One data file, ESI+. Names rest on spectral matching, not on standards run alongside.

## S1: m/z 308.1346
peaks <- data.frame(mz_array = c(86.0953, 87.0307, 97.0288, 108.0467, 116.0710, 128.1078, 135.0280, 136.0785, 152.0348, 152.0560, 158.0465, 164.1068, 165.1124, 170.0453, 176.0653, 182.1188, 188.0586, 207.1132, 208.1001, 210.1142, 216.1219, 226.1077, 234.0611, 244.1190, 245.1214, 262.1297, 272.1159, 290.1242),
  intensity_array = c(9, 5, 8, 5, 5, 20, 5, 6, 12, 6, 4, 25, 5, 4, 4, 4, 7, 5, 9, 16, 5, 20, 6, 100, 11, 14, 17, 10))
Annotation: C12H22NO8+; most likely C12H21NO8 as [M+H]+. No structure assigned. Likely class: Carboxylic acids and derivatives. It comes off at 23 s.
Fragment ions: 97.0288 = C5H5O2+; 116.0710 = C5H10NO2+; 128.1078 = C7H14NO+; 152.0348 = C7H6NO3+; 152.0560 = C4H10NO5+; 164.1068 = C10H14NO+; 182.1188 = C10H16NO2+; 210.1142 = C11H16NO3+; 226.1077 = C11H16NO4+; 234.0611 = C8H12NO7+; 244.1190 = C11H18NO5+; 262.1297 = C11H20NO6+; 290.1242 = C12H20NO7+
Ranked candidates for C12H21NO8 [M+H]+: CC(C)CC(NC(=O)C1OC(O)C(O)C(O)C1O)C(=O)O (in silico) (0.17); CC(C)CC(NC(=O)C(O)C(O)C(O)C(O)C=O)C(=O)O (in silico) (0.04); not listed (0.79)

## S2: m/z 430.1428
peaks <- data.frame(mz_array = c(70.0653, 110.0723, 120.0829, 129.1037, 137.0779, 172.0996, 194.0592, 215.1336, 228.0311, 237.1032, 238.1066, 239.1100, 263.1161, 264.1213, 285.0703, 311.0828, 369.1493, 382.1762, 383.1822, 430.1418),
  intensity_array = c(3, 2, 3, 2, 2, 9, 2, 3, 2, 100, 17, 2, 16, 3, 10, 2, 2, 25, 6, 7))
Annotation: C21H24N3O5S+; most likely C21H23N3O5S as [M+H]+. No structure assigned. Likely class: Benzothiazepines. It comes off at 171 s.
Fragment ions: 237.1032 = C15H13N2O+; 263.1161 = C14H17NO4+•; 285.0703 = C15H13N2O2S+; 382.1762 = C21H24N3O4+; 430.1418 = C21H24N3O5S+ precursor
Ranked candidates for C21H23N3O5S [M+H]+: O=C(O)COCCN1CCN(C2=Nc3ccc(O)cc3S(=O)c3ccccc32)CC1 (in silico) (0.20); not listed (0.80)

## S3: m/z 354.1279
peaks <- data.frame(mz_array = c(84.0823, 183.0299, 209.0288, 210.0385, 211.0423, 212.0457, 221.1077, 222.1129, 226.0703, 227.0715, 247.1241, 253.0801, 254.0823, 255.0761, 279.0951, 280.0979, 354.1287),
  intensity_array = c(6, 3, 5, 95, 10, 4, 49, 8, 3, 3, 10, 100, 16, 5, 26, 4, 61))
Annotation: C19H20N3O2S+; most likely C19H19N3O2S as [M+H]+. No structure assigned. Likely class: Benzothiazepines. It comes off at 221 s.
Fragment ions: 210.0385 = C13H8NS+; 221.1077 = C15H13N2+; 247.1241 = C17H15N2+; 253.0801 = C15H13N2S+; 279.0951 = C17H15N2S+; 354.1287 = C19H20N3O2S+ precursor
Ranked candidates for C19H19N3O2S [M+H]+: O=C(O)CN1CCN(C2=Nc3ccccc3Sc3ccccc32)CC1 (in silico) (0.21); not listed (0.79)

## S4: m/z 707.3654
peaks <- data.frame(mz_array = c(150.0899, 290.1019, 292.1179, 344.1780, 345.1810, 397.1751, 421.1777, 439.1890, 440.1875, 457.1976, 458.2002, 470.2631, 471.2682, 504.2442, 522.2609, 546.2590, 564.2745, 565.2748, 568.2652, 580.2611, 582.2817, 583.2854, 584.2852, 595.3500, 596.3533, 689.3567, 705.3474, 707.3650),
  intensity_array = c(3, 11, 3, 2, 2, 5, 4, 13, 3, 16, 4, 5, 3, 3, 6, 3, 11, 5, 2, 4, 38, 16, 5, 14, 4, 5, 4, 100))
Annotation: Ion C37H46F3N8O3+; neutral C37H45F3N8O3, RDBE 18; structure open. It comes off at 292 s.
Fragment ions: 504.2442 = C28H31FN5O3+; 565.2748 = C30H35F2N6O3+; 582.2817 = C30H35F3N7O2+; 689.3567 = C37H44F3N8O2+; 707.3650 = C37H46F3N8O3+ precursor

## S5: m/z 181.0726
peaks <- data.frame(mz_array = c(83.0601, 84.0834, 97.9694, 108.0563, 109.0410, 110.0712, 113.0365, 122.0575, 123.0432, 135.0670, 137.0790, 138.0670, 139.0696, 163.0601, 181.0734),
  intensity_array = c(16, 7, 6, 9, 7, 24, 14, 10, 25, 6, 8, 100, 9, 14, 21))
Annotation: C7H8N4O2, seen as [M+H]+. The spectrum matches Theobromine, Cn1cnc2c1c(=O)[nH]c(=O)n2C (MSI level 2). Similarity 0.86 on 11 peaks. It comes off at 38 s.
Fragment ions: 83.0601 = C4H7N2+; 108.0563 = C5H6N3+; 109.0410 = C5H5N2O+; 110.0712 = C5H8N3+; 123.0432 = C5H5N3O+•; 135.0670 = C6H7N4+; 138.0670 = C6H8N3O+; 181.0734 = C7H9N4O2+ precursor

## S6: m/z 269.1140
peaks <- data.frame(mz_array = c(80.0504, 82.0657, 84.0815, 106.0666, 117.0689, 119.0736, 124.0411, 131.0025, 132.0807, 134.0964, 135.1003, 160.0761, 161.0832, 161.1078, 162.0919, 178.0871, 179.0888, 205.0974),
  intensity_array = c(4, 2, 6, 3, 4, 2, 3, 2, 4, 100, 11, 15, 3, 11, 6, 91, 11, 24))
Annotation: C12H17N2O5+; most likely C12H16N2O5 as [M+H]+. No structure assigned. It comes off at 105 s.
Fragment ions: 84.0815 = C5H10N+; 132.0807 = C9H10N+; 134.0964 = C9H12N+; 160.0761 = C10H10NO+; 161.1078 = C10H13N2+; 162.0919 = C10H12NO+; 178.0871 = C10H12NO2+; 205.0974 = C11H13N2O2+
Ranked candidates for C12H16N2O5 [M+H]+: NC(CCCCn1c(C=O)ccc1C(=O)O)C(=O)O (in silico) (0.19); not listed (0.81)

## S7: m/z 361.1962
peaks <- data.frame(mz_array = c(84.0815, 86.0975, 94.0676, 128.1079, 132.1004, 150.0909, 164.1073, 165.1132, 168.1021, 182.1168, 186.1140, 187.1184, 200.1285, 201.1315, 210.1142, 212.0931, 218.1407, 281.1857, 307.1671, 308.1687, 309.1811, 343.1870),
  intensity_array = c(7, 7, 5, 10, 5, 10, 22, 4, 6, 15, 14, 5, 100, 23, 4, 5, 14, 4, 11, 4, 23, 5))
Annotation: Ion formula C16H29N2O7+; adduct and structure open. It comes off at 71 s.
Fragment ions: 84.0815 = C5H10N+; 86.0975 = C5H12N+; 128.1079 = C7H14NO+; 150.0909 = C9H12NO+; 164.1073 = C10H14NO+; 168.1021 = C9H14NO2+; 186.1140 = C9H16NO3+; 200.1285 = C10H18NO3+; 210.1142 = C11H16NO3+; 212.0931 = C10H14NO4+; 281.1857 = C15H25N2O3+; 307.1671 = C16H23N2O4+; 343.1870 = C16H27N2O6+

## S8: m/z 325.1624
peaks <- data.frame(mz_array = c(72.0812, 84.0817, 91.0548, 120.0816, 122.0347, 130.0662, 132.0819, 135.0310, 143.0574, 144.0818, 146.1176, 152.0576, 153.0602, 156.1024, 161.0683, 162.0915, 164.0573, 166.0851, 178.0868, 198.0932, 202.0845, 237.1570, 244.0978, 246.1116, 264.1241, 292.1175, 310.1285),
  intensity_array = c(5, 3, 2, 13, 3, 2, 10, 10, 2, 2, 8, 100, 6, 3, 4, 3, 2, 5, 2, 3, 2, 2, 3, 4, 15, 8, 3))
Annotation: Tentative: Valacyclovir (C13H20N6O4, [M+H]+), CC(C)C(N)C(=O)OCCOCn1cnc2c(O)nc(=N)[nH]c21, or a close isomer. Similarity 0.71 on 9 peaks. It comes off at 29 s.
Fragment ions: 72.0812 = C4H10N+; 84.0817 = C5H10N+; 122.0347 = C5H4N3O+; 135.0310 = C5H3N4O+; 146.1176 = C7H16NO2+; 152.0576 = C5H6N5O+; 156.1024 = C8H14NO2+; 164.0573 = C6H6N5O+

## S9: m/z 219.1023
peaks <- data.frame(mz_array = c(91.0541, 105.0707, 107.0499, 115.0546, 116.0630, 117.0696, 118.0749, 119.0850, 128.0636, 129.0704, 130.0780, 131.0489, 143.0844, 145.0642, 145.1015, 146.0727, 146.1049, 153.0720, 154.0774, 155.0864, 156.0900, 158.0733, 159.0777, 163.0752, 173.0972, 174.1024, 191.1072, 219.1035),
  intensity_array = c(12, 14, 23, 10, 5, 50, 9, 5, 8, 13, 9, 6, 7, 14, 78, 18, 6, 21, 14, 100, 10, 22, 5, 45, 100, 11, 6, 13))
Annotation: C13H15O3+; most likely C13H14O3 as [M+H]+. No structure assigned. It comes off at 241 s.
Fragment ions: 91.0541 = C7H7+; 105.0707 = C8H9+; 107.0499 = C7H7O+; 115.0546 = C9H7+; 117.0696 = C9H9+; 119.0850 = C9H11+; 129.0704 = C10H9+; 131.0489 = C9H7O+; 145.1015 = C11H13+; 146.0727 = C10H10O+•; 154.0774 = C12H10+•; 155.0864 = C12H11+; 158.0733 = C11H10O+•; 163.0752 = C10H11O2+; 173.0972 = C12H13O+; 191.1072 = C12H15O2+; 219.1035 = C13H15O3+ precursor
Ranked candidates for C13H14O3 [M+H]+: 2-(2-methyl-3-oxo-1,2-dihydroinden-5-yl)propanoic acid, CC1Cc2ccc(C(C)C(=O)O)cc2C1=O (0.13); not listed (0.87)

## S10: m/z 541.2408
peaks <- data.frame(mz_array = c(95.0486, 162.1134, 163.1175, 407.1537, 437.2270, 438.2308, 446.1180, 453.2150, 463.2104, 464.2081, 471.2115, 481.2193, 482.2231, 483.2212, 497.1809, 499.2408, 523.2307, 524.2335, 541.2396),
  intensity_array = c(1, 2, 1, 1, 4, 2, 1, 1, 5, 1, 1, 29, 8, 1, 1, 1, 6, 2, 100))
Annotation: C28H38NaO9+; most likely C28H38O9 as [M+Na]+. No structure assigned. It comes off at 277 s.
Fragment ions: 481.2193 = C26H34NaO7+; 523.2307 = C28H36NaO8+; 541.2396 = C28H38NaO9+ precursor

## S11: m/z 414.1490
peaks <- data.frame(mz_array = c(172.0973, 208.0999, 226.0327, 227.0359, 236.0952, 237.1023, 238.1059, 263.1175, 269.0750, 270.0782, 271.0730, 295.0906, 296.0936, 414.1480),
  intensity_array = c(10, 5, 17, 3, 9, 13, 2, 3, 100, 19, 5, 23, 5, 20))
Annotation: C21H24N3O4S+; most likely C21H23N3O4S as [M+H]+. No structure assigned. Likely class: Benzothiazepines. It comes off at 154 s.
Fragment ions: 172.0973 = C8H14NO3+; 226.0327 = C13H8NOS+; 236.0952 = C9H18NO4S+; 237.1023 = C15H13N2O+; 269.0750 = C15H13N2OS+; 271.0730 = C14H11N2O4+; 295.0906 = C17H15N2OS+; 414.1480 = C21H24N3O4S+ precursor
Ranked candidates for C21H23N3O4S [M+H]+: O=C(O)COCCN1CCN(C2=Nc3ccc(O)cc3Sc3ccccc32)CC1 (in silico) (0.17); not listed (0.83)

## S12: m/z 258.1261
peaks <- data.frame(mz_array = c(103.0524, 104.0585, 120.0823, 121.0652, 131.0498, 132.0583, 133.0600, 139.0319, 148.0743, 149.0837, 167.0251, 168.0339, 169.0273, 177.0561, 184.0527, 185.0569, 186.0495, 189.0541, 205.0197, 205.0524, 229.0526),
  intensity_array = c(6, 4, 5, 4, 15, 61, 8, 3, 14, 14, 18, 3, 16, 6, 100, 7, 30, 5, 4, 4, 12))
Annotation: C13H21ClNO2+; most likely C13H20ClNO2 as [M+H]+. No structure assigned. Likely class: Benzene and substituted derivatives. It comes off at 162 s.
Fragment ions: 121.0652 = C8H9O+; 131.0498 = C9H7O+; 132.0583 = C6H11ClN+; 149.0837 = C9H11NO+•; 184.0527 = C9H11ClNO+
Ranked candidates for C13H20ClNO2 [M+H]+: CC(NC(C)(C)C)C(O)c1ccc(O)c(Cl)c1 (0.21); not listed (0.79)

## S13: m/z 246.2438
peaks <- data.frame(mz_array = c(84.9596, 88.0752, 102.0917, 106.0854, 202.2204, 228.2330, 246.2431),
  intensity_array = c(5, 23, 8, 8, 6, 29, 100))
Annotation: Ion formula C14H32NO2+; adduct and structure open. It comes off at 267 s.
Fragment ions: 228.2330 = C14H30NO+; 246.2431 = C14H32NO2+ precursor

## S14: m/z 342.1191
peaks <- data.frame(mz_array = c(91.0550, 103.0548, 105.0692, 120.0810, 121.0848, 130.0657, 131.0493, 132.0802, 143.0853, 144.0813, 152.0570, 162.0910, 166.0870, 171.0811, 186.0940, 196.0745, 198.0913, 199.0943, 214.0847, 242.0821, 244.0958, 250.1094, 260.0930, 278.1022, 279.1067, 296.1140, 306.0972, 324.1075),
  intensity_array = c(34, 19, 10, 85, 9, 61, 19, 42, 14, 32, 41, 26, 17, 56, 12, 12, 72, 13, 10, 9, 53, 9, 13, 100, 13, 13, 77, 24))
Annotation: C15H20NO8+; most likely C15H19NO8 as [M+H]+. No structure assigned. Likely class: Carboxylic acids and derivatives. It comes off at 27 s.
Fragment ions: 91.0550 = C7H7+; 103.0548 = C8H7+; 120.0810 = C8H10N+; 130.0657 = C9H8N+; 131.0493 = C9H7O+; 143.0853 = C11H11+; 144.0813 = C10H10N+; 162.0910 = C10H12NO+; 166.0870 = C9H12NO2+; 171.0811 = C12H11O+; 196.0745 = C10H12O4+•; 198.0913 = C13H12NO+; 214.0847 = C10H14O5+•; 242.0821 = C14H12NO3+; 244.0958 = C11H16O6+•; 250.1094 = C13H16NO4+; 260.0930 = C14H14NO4+; 278.1022 = C14H16NO5+; 296.1140 = C14H18NO6+; 306.0972 = C15H16NO6+; 324.1075 = C15H18NO7+
Ranked candidates for C15H19NO8 [M+H]+: O=C(O)C(Cc1ccccc1)NCC(=O)C(O)C(O)C(O)C(=O)O (0.13); O=C(O)C(Cc1ccccc1)NC(=O)C1OC(O)C(O)C(O)C1O (in silico) (0.11); not listed (0.76)

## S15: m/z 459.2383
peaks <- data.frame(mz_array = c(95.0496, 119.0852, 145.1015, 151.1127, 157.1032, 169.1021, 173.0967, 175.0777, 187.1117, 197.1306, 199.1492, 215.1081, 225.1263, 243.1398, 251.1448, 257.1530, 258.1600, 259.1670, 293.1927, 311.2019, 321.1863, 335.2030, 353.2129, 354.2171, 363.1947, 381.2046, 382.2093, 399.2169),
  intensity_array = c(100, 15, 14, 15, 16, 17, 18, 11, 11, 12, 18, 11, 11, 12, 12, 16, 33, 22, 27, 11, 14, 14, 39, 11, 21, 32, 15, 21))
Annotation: Ion formula C26H35O7+; adduct and structure open. It comes off at 252 s.
Fragment ions: 95.0496 = C6H7O+; 119.0852 = C9H11+; 145.1015 = C11H13+; 151.1127 = C10H15O+; 169.1021 = C13H13+; 173.0967 = C12H13O+; 187.1117 = C13H15O+; 199.1492 = C15H19+; 215.1081 = C14H15O2+; 243.1398 = C16H19O2+; 251.1448 = C18H19O+; 311.2019 = C21H27O2+; 321.1863 = C22H25O2+; 335.2030 = C23H27O2+; 353.2129 = C23H29O3+; 363.1947 = C24H27O3+; 399.2169 = C24H31O5+
Ranked candidates for C26H34O7 [M+H]+: Hellebrigenin 3-acetate, CC(=O)OC1CCC2(C=O)C3CCC4(C)C(c5ccc(=O)oc5)CCC4(O)C3CCC2(O)C1 (0.15); CC(=O)OC1CCC2(C=O)C3C(=O)C(O)C4(C)C(C5=COCC=C5)CCC4C3CCC2(O)C1 (in silico) (0.03); not listed (0.82)

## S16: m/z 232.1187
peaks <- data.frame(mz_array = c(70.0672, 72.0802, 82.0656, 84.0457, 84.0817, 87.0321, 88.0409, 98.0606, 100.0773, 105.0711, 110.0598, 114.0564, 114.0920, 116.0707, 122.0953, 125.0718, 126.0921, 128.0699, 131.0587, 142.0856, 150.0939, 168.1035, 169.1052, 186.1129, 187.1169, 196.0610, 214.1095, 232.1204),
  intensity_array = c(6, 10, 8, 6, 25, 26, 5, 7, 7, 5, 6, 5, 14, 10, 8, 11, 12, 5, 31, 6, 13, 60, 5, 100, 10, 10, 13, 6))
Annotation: Ion formula C10H18NO5+; adduct and structure open. Likely class: Carboxylic acids and derivatives. It comes off at 18 s.
Fragment ions: 72.0802 = C4H10N+; 82.0656 = C5H8N+; 84.0457 = C4H6NO+; 84.0817 = C5H10N+; 98.0606 = C5H8NO+; 105.0711 = C8H9+; 110.0598 = C6H8NO+; 114.0920 = C6H12NO+; 116.0707 = C5H10NO2+; 126.0921 = C7H12NO+; 168.1035 = C9H14NO2+; 186.1129 = C9H16NO3+; 232.1204 = C10H18NO5+ precursor
Ranked candidates for C10H19NO6 [M+H-H2O]+: CC(C)C(NCC(=O)C(O)C(O)CO)C(=O)O (0.14); CC(C)C(NCC1(O)OCC(O)C1O)C(=O)O (in silico) (0.04); not listed (0.82)

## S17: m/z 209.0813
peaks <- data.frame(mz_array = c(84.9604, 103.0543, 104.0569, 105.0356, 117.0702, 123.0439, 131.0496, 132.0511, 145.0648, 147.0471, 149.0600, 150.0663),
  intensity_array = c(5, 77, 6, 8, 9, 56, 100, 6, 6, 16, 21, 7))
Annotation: Ion formula C11H13O4+; adduct and structure open. It comes off at 144 s.
Fragment ions: 103.0543 = C8H7+; 117.0702 = C9H9+; 123.0439 = C7H7O2+; 131.0496 = C9H7O+; 145.0648 = C10H9O+; 149.0600 = C9H9O2+

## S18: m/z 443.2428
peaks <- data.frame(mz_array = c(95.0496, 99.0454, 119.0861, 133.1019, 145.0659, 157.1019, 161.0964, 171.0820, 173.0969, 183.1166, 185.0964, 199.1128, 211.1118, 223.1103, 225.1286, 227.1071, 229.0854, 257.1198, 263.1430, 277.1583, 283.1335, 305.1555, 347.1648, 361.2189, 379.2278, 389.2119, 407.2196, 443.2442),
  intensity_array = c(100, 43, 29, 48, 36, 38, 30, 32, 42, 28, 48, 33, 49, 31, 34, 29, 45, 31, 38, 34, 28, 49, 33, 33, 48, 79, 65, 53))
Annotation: Ion formula C26H35O6+; adduct and structure open. It comes off at 302 s.
Fragment ions: 95.0496 = C6H7O+; 119.0861 = C9H11+; 133.1019 = C10H13+; 145.0659 = C10H9O+; 157.1019 = C12H13+; 161.0964 = C11H13O+; 171.0820 = C12H11O+; 173.0969 = C12H13O+; 183.1166 = C14H15+; 185.0964 = C13H13O+; 199.1128 = C14H15O+; 211.1118 = C15H15O+; 225.1286 = C16H17O+; 227.1071 = C15H15O2+; 229.0854 = C14H13O3+; 263.1430 = C19H19O+; 277.1583 = C20H21O+; 283.1335 = C18H19O3+; 347.1648 = C23H23O3+; 361.2189 = C25H29O2+; 379.2278 = C25H31O3+; 389.2119 = C26H29O3+; 443.2442 = C26H35O6+ precursor

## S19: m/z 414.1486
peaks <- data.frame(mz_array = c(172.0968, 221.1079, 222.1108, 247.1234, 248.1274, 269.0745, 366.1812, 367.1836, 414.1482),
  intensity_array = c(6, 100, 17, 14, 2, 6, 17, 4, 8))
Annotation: C21H24N3O4S+; most likely C21H23N3O4S as [M+H]+. No structure assigned. Likely class: Benzothiazepines. It comes off at 207 s.
Fragment ions: 172.0968 = C8H14NO3+; 221.1079 = C15H13N2+; 247.1234 = C17H15N2+; 269.0745 = C15H13N2OS+; 366.1812 = C21H24N3O3+; 414.1482 = C21H24N3O4S+ precursor
Ranked candidates for C21H23N3O4S [M+H]+: O=C(O)COCCN1CCN(C2=Nc3ccccc3S(=O)c3ccccc32)CC1 (in silico) (0.20); not listed (0.80)

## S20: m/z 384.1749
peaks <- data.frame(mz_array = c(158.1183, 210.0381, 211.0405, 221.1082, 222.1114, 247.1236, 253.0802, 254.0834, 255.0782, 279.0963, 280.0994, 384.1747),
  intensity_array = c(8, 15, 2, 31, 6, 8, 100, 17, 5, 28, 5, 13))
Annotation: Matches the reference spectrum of Quetiapine. Formula C21H25N3O2S, ion [M+H]+, structure OCCOCCN1CCN(C2=Nc3ccccc3Sc3ccccc32)CC1. It comes off at 229 s.
Fragment ions: 158.1183 = C8H16NO2+; 210.0381 = C13H8NS+; 221.1082 = C15H13N2+; 247.1236 = C17H15N2+; 253.0802 = C15H13N2S+; 279.0963 = C17H15N2S+; 384.1747 = C21H26N3O2S+ precursor

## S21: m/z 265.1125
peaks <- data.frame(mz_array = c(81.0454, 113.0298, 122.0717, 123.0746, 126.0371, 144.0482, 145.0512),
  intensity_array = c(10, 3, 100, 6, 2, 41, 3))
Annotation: Level 2: Thiamine | C12H17N4OS | [M]+ | Cc1ncc(C[n+]2csc(CCO)c2C)c(=N)[nH]1. It comes off at 14 s.
Fragment ions: 81.0454 = C4H5N2+; 122.0717 = C6H8N3+; 126.0371 = C6H8NS+; 144.0482 = C6H10NOS+

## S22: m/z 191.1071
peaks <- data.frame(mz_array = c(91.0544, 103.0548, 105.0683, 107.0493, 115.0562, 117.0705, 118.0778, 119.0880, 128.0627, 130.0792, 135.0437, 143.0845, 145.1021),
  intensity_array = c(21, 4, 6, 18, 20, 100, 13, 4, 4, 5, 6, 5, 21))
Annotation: Ion formula C12H15O2+; adduct and structure open. It comes off at 241 s.
Fragment ions: 91.0544 = C7H7+; 103.0548 = C8H7+; 107.0493 = C7H7O+; 117.0705 = C9H9+; 118.0778 = C9H10+•; 135.0437 = C8H7O2+; 145.1021 = C11H13+

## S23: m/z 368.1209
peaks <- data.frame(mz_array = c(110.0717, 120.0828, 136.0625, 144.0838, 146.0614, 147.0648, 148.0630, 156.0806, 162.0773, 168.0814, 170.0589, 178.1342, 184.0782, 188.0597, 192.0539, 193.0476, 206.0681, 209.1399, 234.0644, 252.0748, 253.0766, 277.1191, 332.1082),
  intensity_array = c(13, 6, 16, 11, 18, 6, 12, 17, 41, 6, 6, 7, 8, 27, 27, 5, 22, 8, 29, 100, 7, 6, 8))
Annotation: C14H18N5O7+; most likely C14H17N5O7 as [M+H]+. No structure assigned. Likely class: Purine nucleosides. It comes off at 47 s.
Fragment ions: 110.0717 = C5H8N3+; 136.0625 = C5H6N5+; 146.0614 = C9H8NO+; 148.0630 = C6H6N5+; 156.0806 = C11H10N+; 168.0814 = C12H10N+; 178.1342 = C10H16N3+; 188.0597 = C10H8N2O2+•; 192.0539 = C9H8N2O3+•; 206.0681 = C8H8N5O2+; 234.0644 = C11H10N2O4+•
Ranked candidates for C14H17N5O7 [M+H]+: O=C(O)CC(Nc1ncnc2c1ncn2C1CC(O)C(CO)O1)C(=O)O (in silico) (0.21); not listed (0.79)

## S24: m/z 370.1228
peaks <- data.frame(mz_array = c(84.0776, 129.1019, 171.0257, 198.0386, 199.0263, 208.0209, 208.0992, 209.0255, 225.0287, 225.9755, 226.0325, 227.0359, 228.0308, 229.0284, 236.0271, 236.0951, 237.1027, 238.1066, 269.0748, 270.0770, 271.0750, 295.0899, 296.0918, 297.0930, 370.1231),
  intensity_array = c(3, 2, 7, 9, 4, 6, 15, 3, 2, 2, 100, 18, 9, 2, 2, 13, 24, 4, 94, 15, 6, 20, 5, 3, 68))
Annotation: C19H20N3O3S+; most likely C19H19N3O3S as [M+H]+. No structure assigned. Likely class: Benzothiazepines. It comes off at 143 s.
Fragment ions: 198.0386 = C12H8NS+; 208.0992 = C14H12N2+•; 226.0325 = C13H8NOS+; 236.0951 = C15H12N2O+•; 237.1027 = C15H13N2O+; 269.0748 = C15H13N2OS+; 295.0899 = C17H15N2OS+; 370.1231 = C19H20N3O3S+ precursor
Ranked candidates for C19H19N3O3S [M+H]+: O=C(O)CN1CCN(C2=Nc3ccc(O)cc3Sc3ccccc32)CC1 (in silico) (0.20); not listed (0.80)

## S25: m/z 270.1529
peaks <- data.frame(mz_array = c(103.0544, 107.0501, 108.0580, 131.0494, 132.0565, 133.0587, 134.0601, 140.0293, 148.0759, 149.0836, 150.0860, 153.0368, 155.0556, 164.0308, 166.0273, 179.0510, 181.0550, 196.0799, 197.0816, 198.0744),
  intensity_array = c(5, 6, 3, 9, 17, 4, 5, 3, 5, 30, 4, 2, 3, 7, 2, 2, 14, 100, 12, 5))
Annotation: C14H24NO2S+; most likely C14H23NO2S as [M+H]+. No structure assigned. It comes off at 189 s.
Fragment ions: 103.0544 = C8H7+; 107.0501 = C7H7O+; 131.0494 = C9H7O+; 132.0565 = C9H8O+•; 148.0759 = C9H10NO+; 149.0836 = C9H11NO+•; 196.0799 = C10H14NOS+

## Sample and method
Organism: Homo sapiens
MS platform: maXis
Study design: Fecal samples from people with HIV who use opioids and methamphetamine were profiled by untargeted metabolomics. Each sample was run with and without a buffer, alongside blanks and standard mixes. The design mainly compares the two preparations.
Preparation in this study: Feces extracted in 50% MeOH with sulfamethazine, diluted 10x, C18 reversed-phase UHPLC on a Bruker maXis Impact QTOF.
Sample: method: C18 RP-UHPLC, Bruker maXis Impact; material: feces; clinical group: HIV infection with opioid and methamphetamine addiction; extract: 50% methanol; treatment: no buffer
Study: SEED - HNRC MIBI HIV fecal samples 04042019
Tags: CMI, SEED, HIV, fecal, Human
MassIVE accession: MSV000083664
